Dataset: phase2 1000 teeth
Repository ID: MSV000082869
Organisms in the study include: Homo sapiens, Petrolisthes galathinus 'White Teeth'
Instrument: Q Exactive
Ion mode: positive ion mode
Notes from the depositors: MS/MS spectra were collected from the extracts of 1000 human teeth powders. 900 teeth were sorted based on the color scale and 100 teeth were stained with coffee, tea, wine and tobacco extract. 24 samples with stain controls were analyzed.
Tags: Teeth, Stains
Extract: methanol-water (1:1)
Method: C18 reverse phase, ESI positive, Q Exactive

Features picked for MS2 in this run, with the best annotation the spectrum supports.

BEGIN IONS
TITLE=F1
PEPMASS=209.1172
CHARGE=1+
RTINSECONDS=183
83.049 999 C5H7O+
84.960 197
107.086 187 C8H11+
109.065 225 C7H9O+
111.044 57 C6H7O2+ (C6H10O lost)
135.080 271 C9H11O+ (C3H6O2 lost)
143.997 88
151.112 74 C10H15O+ (C2H2O2 lost)
167.107 59 C10H15O2+ (C2H2O lost)
209.117 696 C12H17O3+ precursor
END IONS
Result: Composition C12H17O3+; not identified further. Estimated probability 0.97.

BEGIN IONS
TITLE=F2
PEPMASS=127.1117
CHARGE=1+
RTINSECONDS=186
81.070 157 C6H9+ (C2H6O lost)
84.960 118
85.963 57
102.970 38
107.085 32
109.101 999 C8H13+ (H2O lost)
END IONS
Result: Composition C8H15O+; not identified further. Estimated probability 0.99.

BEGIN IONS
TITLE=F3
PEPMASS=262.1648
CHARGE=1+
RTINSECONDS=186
90.977 48
111.081 294 C7H11O+
153.091 286 C9H13O2+
181.086 999 C10H13O3+ (C2H11NO2 lost)
213.112 235 C11H17O4+ (CH7NO lost)
END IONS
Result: Composition C12H24NO5+; not identified further. Estimated probability 1.00.

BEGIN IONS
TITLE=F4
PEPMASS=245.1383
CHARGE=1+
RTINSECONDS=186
107.086 34
111.081 694 C7H11O+
125.096 45 C8H13O+
153.091 529 C9H13O2+ (C3H8O3 lost)
181.086 999 C10H13O3+ (C2H8O2 lost)
213.113 47 C11H17O4+ (CH4O lost)
END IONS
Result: Ion C12H21O5+, likely [M+H]+ of C12H20O5; structure open. Estimated probability 0.92.

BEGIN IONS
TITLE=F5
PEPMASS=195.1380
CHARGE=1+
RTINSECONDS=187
93.070 112 C7H9+
107.086 119 C8H11+ (C4H8O2 lost)
111.080 118 C7H11O+ (C5H8O lost)
119.086 166 C9H11+ (C3H8O2 lost)
121.101 627 C9H13+ (C3H6O2 lost)
135.117 127 C10H15+ (C2H4O2 lost)
137.096 999 C9H13O+ (C3H6O lost)
149.133 228 C11H17+ (CH2O2 lost)
177.127 313 C12H17O+ (H2O lost)
195.138 353 C12H19O2+ precursor
END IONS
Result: Composition C12H19O2+; not identified further. Estimated probability 1.00.

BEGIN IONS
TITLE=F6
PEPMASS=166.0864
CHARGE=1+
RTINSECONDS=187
79.054 657 C6H7+ (C3H5NO2 lost)
105.034 315 C7H5O+ (C2H7NO lost)
110.060 112 C6H8NO+ (C3H4O lost)
120.081 100 C8H10N+ (CH2O2 lost)
123.044 355 C7H7O2+ (C2H5N lost)
124.087 161
138.055 366 C7H8NO2+ (C2H4 lost)
142.967 317
151.063 237 C8H9NO2+•
166.086 999 C9H12NO2+ precursor
END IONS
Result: Ion C9H12NO2+, likely [M+H]+ of C9H11NO2; structure open. Estimated probability 0.74.

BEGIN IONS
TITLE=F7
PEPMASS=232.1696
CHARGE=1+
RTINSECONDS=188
82.065 40 C5H8N+
113.096 42 C7H13O+
147.080 42 C10H11O+ (C5H11N lost)
159.080 38 C11H11O+ (C4H11N lost)
161.096 128 C11H13O+ (C4H9N lost)
163.112 382 C11H15O+ (C4H7N lost)
173.096 174 C12H13O+ (C3H9N lost)
197.143 40
215.143 117 C15H19O+ (NH3 lost)
232.170 999 C15H22NO+ precursor
END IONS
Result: Composition C15H22NO+; not identified further. Estimated probability 0.95.

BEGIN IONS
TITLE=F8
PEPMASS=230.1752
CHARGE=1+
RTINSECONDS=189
109.101 59 C8H13+
111.081 53 C7H11O+
119.086 68 C9H11+
121.101 250 C9H13+
135.117 51 C10H15+ (C2H9NO3 lost)
137.096 327 C9H13O+ (C3H11NO2 lost)
149.133 207 C11H17+ (CH7NO3 lost)
177.127 365 C12H17O+ (2 H2O + NH3 lost)
195.138 999 C12H19O2+ (H2O + NH3 lost)
213.149 130 C12H21O3+ (NH3 lost)
END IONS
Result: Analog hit: 2-((1S)-1-Hydroxypentyl)-4-methoxy-2,3-dihydropyran-6-one | CCCCC(O)C1CC(OC)=CC(=O)O1 | [M+NH4]+ | delta -1.9793 | +CH2 -O. (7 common, 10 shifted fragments) So [M+NH4]+ of C12H20O3. Treat the relationship as a lead only.
